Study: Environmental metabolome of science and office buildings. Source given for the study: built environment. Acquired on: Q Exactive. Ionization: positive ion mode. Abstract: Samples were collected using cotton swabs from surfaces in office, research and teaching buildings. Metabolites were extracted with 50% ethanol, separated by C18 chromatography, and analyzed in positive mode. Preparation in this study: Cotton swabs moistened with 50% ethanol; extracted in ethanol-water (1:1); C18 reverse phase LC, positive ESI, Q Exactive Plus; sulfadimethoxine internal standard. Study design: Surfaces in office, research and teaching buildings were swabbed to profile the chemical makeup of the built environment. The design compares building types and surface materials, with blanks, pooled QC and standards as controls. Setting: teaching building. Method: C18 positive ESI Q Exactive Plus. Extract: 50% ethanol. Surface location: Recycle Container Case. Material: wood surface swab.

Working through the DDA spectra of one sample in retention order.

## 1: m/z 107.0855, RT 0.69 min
107.085 999 precursor
79.054 711 C6H7+ (C2H4 lost)
91.054 700 C7H7+ (CH4 lost)
105.070 327
80.049 94
95.049 85
60.045 68
65.039 56 C5H5+ (C3H6 lost)
88.076 48
67.054 47 C5H7+ (C3H4 lost)
ID: Composition C8H11+; not identified further. May be an in-source fragment.

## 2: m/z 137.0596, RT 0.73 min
137.060 999 precursor
109.065 187 C7H9O+ (CO lost)
81.070 129 C6H9+ (C2O2 lost)
91.054 108 C7H7+ (CH2O2 lost)
122.036 82 C7H6O2+•
119.049 55 C8H7O+ (H2O lost)
114.971 45
110.060 41
95.086 36
95.049 34 C6H7O+ (C2H2O lost)
ID: Composition C8H9O2+; not identified further. May be an in-source fragment.

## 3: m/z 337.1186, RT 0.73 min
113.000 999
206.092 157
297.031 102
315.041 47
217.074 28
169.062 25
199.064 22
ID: Unassigned.
